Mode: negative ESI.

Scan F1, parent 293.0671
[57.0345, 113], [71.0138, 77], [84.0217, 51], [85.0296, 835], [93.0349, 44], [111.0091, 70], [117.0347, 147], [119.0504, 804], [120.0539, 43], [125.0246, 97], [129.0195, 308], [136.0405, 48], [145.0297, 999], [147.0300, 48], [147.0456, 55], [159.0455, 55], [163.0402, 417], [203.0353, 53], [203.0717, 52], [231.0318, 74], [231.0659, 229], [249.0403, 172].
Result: Composition C14H13O7-; not identified further. Likely class: Cinnamic acids and derivatives. (p = 1.00). CE 27.5.
Peak formulas, by exact mass: 57.0345 = C3H5O-; 71.0138 = C3H3O2-; 85.0296 = C4H5O2-; 93.0349 = C6H5O-; 111.0091 = C5H3O3- (C9H10O4 lost); 117.0347 = C8H5O- (C6H8O6 lost); 119.0504 = C8H7O- (C6H6O6 lost); 125.0246 = C6H5O3- (C8H8O4 lost); 129.0195 = C5H5O4- (C9H8O3 lost); 145.0297 = C9H5O2- (C5H8O5 lost); 147.0300 = C5H7O5- (C9H6O2 lost); 147.0456 = C9H7O2- (C5H6O5 lost); 159.0455 = C10H7O2- (C4H6O5 lost); 163.0402 = C9H7O3- (C5H6O4 lost); 203.0353 = C11H7O4- (C3H6O3 lost); 203.0717 = C12H11O3- (C2H2O4 lost); 231.0659 = C13H11O4- (CH2O3 lost); 249.0403 = C12H9O6- (C2H4O lost)

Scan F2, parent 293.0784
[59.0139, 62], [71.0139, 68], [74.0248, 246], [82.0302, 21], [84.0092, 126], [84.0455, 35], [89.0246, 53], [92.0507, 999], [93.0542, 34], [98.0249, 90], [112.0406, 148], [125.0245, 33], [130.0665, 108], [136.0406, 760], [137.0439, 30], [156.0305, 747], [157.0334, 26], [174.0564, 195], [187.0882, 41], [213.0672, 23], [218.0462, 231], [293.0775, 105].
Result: Composition C13H13N2O6-; not identified further. Likely class: Carboxylic acids and derivatives. (p = 0.99). CE 27.5.
Peak formulas, by exact mass: 59.0139 = C2H3O2-; 71.0139 = C3H3O2-; 74.0248 = C2H4NO2-; 84.0092 = C3H2NO2-; 89.0246 = C3H5O3-; 92.0507 = C6H6N-; 98.0249 = C4H4NO2- (C9H9NO4 lost); 112.0406 = C5H6NO2- (C8H7NO4 lost); 130.0665 = C9H8N- (C4H5NO6 lost); 136.0406 = C7H6NO2- (C6H7NO4 lost); 156.0305 = C6H6NO4- (C7H7NO2 lost); 174.0564 = C10H8NO2- (C3H5NO4 lost); 187.0882 = C11H11N2O- (C2H2O5 lost); 218.0462 = C11H8NO4- (C2H5NO2 lost); 293.0775 = precursor

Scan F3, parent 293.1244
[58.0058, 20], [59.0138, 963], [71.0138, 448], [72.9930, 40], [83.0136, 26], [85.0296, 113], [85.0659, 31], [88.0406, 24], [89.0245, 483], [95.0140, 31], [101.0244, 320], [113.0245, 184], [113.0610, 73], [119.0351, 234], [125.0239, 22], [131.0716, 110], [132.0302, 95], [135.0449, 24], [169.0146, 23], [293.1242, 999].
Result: Composition C12H21O8-; not identified further. (p = 1.00). CE 27.5.
Peak formulas, by exact mass: 59.0138 = C2H3O2-; 71.0138 = C3H3O2-; 72.9930 = C2HO3-; 85.0296 = C4H5O2-; 89.0245 = C3H5O3-; 101.0244 = C4H5O3- (C8H16O5 lost); 113.0245 = C5H5O3- (C7H16O5 lost); 113.0610 = C6H9O2- (C6H12O6 lost); 119.0351 = C4H7O4- (C8H14O4 lost); 131.0716 = C6H11O3- (C6H10O5 lost); 293.1242 = precursor

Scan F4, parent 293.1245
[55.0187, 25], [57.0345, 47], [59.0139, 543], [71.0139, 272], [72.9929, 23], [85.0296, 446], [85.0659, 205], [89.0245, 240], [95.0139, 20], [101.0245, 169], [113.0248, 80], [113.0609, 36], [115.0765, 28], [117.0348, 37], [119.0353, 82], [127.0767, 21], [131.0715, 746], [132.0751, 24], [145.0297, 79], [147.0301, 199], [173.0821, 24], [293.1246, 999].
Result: Likely formula C12H22O8 ([M-H]-, ion C12H21O8-). (p = 0.97). CE 27.5.
Peak formulas, by exact mass: 57.0345 = C3H5O-; 59.0139 = C2H3O2-; 71.0139 = C3H3O2-; 85.0296 = C4H5O2-; 85.0659 = C5H9O-; 89.0245 = C3H5O3-; 101.0245 = C4H5O3- (C8H16O5 lost); 113.0248 = C5H5O3- (C7H16O5 lost); 113.0609 = C6H9O2- (C6H12O6 lost); 117.0348 = C8H5O- (C4H16O7 lost); 119.0353 = C4H7O4- (C8H14O4 lost); 131.0715 = C6H11O3- (C6H10O5 lost); 145.0297 = C9H5O2- (C3H16O6 lost); 147.0301 = C5H7O5- (C7H14O3 lost); 293.1246 = precursor

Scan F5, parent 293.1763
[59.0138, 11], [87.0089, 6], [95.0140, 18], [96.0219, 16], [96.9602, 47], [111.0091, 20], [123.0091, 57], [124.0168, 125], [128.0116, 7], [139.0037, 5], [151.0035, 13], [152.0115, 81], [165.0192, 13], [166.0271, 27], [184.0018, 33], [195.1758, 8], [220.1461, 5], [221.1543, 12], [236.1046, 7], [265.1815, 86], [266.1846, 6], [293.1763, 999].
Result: Embelin, CCCCCCCCCCCC1=C(O)C(=O)C=C(O)C1=O or a close isomer (C17H26O4, [M-H]-). Likely class: Organooxygen compounds. (p = 0.97). CE 27.5.
Structure candidates for C17H26O4 [M-H]-, most likely first: Embelin, CCCCCCCCCCCC1=C(O)C(=O)C=C(O)C1=O, p=0.97; other, p=0.03
Peak formulas, by exact mass: 59.0138 = C2H3O2-; 87.0089 = C3H3O3-; 95.0140 = C5H3O2- (C12H22O2 lost); 96.0219 = C5H4O2-•; 111.0091 = C5H3O3- (C12H22O lost); 124.0168 = C6H4O3-•; 152.0115 = C7H4O4-•; 165.0192 = C8H5O4- (C9H20 lost); 166.0271 = C8H6O4-•; 195.1758 = C13H23O- (C4H2O3 lost); 221.1543 = C14H21O2- (C3H4O2 lost); 265.1815 = C16H25O3- (CO lost); 293.1763 = precursor

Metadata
Organism listed for the study: Persicaria chinensis
Instrument: Q Exactive
Dataset: Reference metabolome of Persicaria chinensis, several tissues, redundant spectra removed
